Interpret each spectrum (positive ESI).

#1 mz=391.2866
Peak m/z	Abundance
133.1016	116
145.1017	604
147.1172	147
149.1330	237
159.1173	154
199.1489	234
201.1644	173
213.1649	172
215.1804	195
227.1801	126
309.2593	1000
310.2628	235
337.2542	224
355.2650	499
Neutral formula C24H38O4 ([M+H]+); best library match 12-Ketolithocholic acid, SMILES CC(CCC(=O)O)C1CCC2C3CCC4CC(O)CCC4(C)C3CC(=O)C12C. Retention time: 5.6 min.
Assigned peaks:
  355.2650: C24H35O2+ (2 H2O lost)
  337.2542: C24H33O+ (3 H2O lost)
  309.2593: C23H33+ (CH6O4 lost)
  227.1801: C17H23+
  215.1804: C16H23+
  213.1649: C16H21+
  201.1644: C15H21+
  199.1489: C15H19+
  159.1173: C12H15+
  149.1330: C11H17+
  147.1172: C11H15+
  145.1017: C11H13+

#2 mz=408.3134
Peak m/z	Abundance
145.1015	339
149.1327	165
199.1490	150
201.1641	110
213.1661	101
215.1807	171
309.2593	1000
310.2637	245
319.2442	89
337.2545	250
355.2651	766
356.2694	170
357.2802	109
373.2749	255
Level 3: C24H38O4 | [M+NH4]+ | 12-Ketolithocholic acid or isomer | CC(CCC(=O)O)C1CCC2C3CCC4CC(O)CCC4(C)C3CC(=O)C12C. Retention time: 5.6 min.
Assigned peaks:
  373.2749: C24H37O3+ (H2O + NH3 lost)
  355.2651: C24H35O2+ (2 H2O + NH3 lost)
  337.2545: C24H33O+ (H9NO3 lost)
  309.2593: C23H33+ (CH9NO4 lost)
  215.1807: C16H23+
  201.1641: C15H21+
  199.1490: C15H19+
  149.1327: C11H17+
  145.1015: C11H13+

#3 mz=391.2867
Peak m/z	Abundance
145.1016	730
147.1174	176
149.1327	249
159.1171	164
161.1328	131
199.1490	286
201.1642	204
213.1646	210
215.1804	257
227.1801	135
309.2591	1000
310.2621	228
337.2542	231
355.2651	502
Neutral formula C24H38O4 ([M+H]+); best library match 12-Ketolithocholic acid, SMILES CC(CCC(=O)O)C1CCC2C3CCC4CC(O)CCC4(C)C3CC(=O)C12C. Isomers are not excluded. Compound class: Lipids and lipid-like molecules / Steroids and steroid derivatives. Retention time: 5.6 min.
Assigned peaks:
  355.2651: C24H35O2+ (2 H2O lost)
  337.2542: C24H33O+ (3 H2O lost)
  309.2591: C23H33+ (CH6O4 lost)
  227.1801: C17H23+
  215.1804: C16H23+
  213.1646: C16H21+
  201.1642: C15H21+
  199.1490: C15H19+
  161.1328: C12H17+
  159.1171: C12H15+
  149.1327: C11H17+
  147.1174: C11H15+
  145.1016: C11H13+

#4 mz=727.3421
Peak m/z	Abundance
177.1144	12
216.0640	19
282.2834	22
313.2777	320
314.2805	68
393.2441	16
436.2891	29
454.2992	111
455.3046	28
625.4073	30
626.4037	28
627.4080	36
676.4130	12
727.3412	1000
Not annotated. Retention time: 6.4 min.

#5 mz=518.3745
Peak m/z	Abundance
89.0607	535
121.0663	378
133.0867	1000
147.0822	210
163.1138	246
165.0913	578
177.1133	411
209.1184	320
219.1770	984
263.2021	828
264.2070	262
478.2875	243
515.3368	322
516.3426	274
Likely formula C27H48O8 ([M+NH4]+, ion C27H52NO8+). Likely class: Benzene and substituted derivatives. Retention time: 6.5 min.
Assigned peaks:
  263.2021: C17H27O2+
  209.1184: C12H17O3+
  165.0913: C10H13O2+

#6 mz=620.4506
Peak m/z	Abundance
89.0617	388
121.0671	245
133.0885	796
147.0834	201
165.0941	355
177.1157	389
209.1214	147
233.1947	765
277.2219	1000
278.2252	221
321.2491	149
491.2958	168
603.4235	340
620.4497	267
No confident match or formula. Retention time: 6.7 min.

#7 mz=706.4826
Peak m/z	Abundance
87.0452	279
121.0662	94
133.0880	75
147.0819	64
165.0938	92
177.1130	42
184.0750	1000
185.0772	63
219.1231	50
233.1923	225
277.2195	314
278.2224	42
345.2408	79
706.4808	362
Lipid: PC O-32:7 (C40H68NO7P, [M+H]+). Retention time: 7.1 min.
Assigned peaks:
  706.4808: precursor
  345.2408: C22H33O3+
  184.0750: C12H10NO+
  121.0662: C8H9O+
  87.0452: C4H7O2+

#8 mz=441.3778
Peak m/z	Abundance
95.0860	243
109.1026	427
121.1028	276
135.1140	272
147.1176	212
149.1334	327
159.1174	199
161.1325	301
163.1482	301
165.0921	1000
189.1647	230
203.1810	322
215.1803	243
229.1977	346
Composition C30H49O2+; not identified further. Likely class: Prenol lipids. Retention time: 7.3 min.
Assigned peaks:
  215.1803: C16H23+
  203.1810: C15H23+
  189.1647: C14H21+
  165.0921: C10H13O2+
  163.1482: C12H19+
  161.1325: C12H17+
  159.1174: C12H15+
  149.1334: C11H17+
  147.1176: C11H15+
  109.1026: C8H13+
  95.0860: C7H11+

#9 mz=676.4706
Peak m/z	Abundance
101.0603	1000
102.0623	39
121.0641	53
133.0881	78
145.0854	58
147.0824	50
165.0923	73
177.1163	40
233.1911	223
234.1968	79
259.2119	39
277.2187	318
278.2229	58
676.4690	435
Likely formula C35H62O11 ([M+NH4]+, ion C35H66NO11+). Likely class: Benzene and substituted derivatives. Retention time: 7.4 min.
Structure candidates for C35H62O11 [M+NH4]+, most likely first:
  CCC(=O)OCCOCCOCCOCCOCCOCCOCCOCCOCCOc1ccc(C(C)(C)CC(C)(C)C)cc1 (in silico): 11%
  not listed: 89%
Assigned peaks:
  676.4690: precursor
  233.1911: C16H25O+
  165.0923: C10H13O2+
  145.0854: C7H13O3+
  121.0641: C8H9O+
  101.0603: C5H9O2+

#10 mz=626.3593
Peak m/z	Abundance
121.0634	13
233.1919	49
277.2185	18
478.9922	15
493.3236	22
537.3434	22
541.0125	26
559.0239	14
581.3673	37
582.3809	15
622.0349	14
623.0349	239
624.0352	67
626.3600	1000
Unknown. Retention time: 9.0 min.

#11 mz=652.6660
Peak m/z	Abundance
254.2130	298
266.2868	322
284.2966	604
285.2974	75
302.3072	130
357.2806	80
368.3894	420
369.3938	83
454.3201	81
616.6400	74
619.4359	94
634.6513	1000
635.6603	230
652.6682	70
Likely formula C42H85NO3 ([M+H]+, ion C42H86NO3+). Likely class: Sphingolipids. Retention time: 9.2 min.
Assigned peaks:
  634.6513: C42H84NO2+ (H2O lost)
  616.6400: C42H82NO+ (2 H2O lost)
  368.3894: C24H50NO+
  302.3072: C18H40NO2+
  284.2966: C18H38NO+
  254.2130: C15H28NO2+

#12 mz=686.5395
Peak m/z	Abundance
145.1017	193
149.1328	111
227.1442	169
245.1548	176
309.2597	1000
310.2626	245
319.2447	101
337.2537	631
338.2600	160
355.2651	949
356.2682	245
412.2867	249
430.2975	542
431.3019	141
Likely formula C42H71NO6 ([M+H]+, ion C42H72NO6+). Retention time: 9.9 min.
Structure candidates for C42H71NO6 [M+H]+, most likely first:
  CCCCCCCCCCCCCCCC(=O)OC1CCC2(C)C(CCC3C2CC(=O)C2(C)C(C(C)CCC(=O)NCC(=O)O)CCC32)C1 (in silico): 18%
  not listed: 82%
Assigned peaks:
  430.2975: C26H40NO4+
  412.2867: C26H38NO3+
  355.2651: C24H35O2+
  337.2537: C24H33O+
  309.2597: C23H33+
  245.1548: C16H21O2+
  227.1442: C16H19O+
  149.1328: C11H17+
  145.1017: C11H13+

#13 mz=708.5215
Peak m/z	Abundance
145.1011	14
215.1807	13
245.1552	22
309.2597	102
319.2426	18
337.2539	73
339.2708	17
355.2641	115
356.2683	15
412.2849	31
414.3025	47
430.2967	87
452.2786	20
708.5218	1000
Likely formula C42H71NO6 ([M+Na]+, ion C42H71NNaO6+). Likely class: Steroids and steroid derivatives. This ion alone may not settle the call. Retention time: 9.9 min.
Assigned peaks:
  708.5218: precursor
  452.2786: C26H39NNaO4+
  430.2967: C26H40NO4+
  414.3025: C26H40NO3+
  355.2641: C24H35O2+
  339.2708: C24H35O+
  337.2539: C24H33O+
  319.2426: C24H31+
  309.2597: C23H33+
  245.1552: C16H21O2+
  215.1807: C16H23+
  145.1011: C11H13+

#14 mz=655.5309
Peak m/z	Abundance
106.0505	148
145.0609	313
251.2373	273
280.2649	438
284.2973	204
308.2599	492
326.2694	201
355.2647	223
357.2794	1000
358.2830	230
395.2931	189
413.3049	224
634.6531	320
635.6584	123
Likely formula C37H70N2O7 ([M+H]+, ion C37H71N2O7+). Retention time: 10.0 min.
Structure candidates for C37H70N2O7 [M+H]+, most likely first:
  CC(C)CCCCCCCCCCCC(=O)OC(CCCCCCCCCCCC(C)C)CC(=O)NCC(=O)NC(CO)C(=O)O: 47%
  NAGlySer 15:0/17:0, CCCCCCCCCCCCCCC(=O)OC(CCCCCCCC)CCCCCCCC(=O)NCC(=O)NC(CO)C(=O)O: 11%
  not listed: 42%
Assigned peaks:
  395.2931: C22H39N2O4+
  357.2794: C24H37O2+
  355.2647: C24H35O2+
  326.2694: C19H36NO3+
  308.2599: C19H34NO2+
  284.2973: C18H38NO+
  280.2649: C18H34NO+
  251.2373: C17H31O+
  145.0609: C5H9N2O3+
  106.0505: C3H8NO3+

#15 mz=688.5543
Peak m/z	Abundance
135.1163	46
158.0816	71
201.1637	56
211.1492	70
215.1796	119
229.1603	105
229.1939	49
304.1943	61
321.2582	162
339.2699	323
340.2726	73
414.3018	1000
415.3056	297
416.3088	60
Likely formula C42H73NO6 ([M+H]+, ion C42H74NO6+). Retention time: 10.2 min.
Structure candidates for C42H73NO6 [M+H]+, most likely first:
  CCCCCCCCCCCCCCCC(=O)OC1CCC2(C)C(CCC3C2CC(O)C2(C)C(C(C)CCC(=O)NCC(=O)O)CCC32)C1: 45%
  not listed: 55%
Assigned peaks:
  414.3018: C26H40NO3+
  339.2699: C24H35O+
  321.2582: C24H33+
  229.1939: C17H25+
  229.1603: C16H21O+
  215.1796: C16H23+
  211.1492: C16H19+
  201.1637: C15H21+
  158.0816: C7H12NO3+
  135.1163: C10H15+

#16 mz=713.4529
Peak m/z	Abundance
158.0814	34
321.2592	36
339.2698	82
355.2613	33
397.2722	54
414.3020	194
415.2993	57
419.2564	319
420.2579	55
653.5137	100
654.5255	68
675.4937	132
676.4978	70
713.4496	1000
No annotation. Retention time: 10.4 min.

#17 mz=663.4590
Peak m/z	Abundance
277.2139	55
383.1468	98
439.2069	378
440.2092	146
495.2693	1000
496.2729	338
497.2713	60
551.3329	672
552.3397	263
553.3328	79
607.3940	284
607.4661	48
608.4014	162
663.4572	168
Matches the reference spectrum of Tris(2,4-di-tert-butylphenyl)phosphate. Formula C42H63O4P, ion [M+H]+, structure CC(C)(C)c1ccc(OP(=O)(Oc2ccc(C(C)(C)C)cc2C(C)(C)C)Oc2ccc(C(C)(C)C)cc2C(C)(C)C)c(C(C)(C)C)c1. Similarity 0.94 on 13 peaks. Retention time: 10.9 min.
Assigned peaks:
  663.4572: precursor
  607.3940: C38H56O4P+ (C4H8 lost)
  551.3329: C34H48O4P+
  495.2693: C30H40O4P+
  439.2069: C26H32O4P+

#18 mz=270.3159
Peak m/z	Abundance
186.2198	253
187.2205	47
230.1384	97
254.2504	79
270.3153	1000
Composition C18H40N+; not identified further. Likely class: Organonitrogen compounds. Retention time: 12.1 min.
Assigned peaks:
  270.3153: precursor
  186.2198: C12H28N+ (C6H12 lost)

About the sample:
Sample origin: Homo sapiens
MS platform: maXis
Preparation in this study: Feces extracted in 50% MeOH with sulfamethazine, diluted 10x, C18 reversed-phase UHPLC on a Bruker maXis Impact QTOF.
Treatment: with buffer
Extract: 50% methanol
Clinical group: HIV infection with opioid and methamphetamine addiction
Material: feces
Method: C18 RP-UHPLC, Bruker maXis Impact
Study: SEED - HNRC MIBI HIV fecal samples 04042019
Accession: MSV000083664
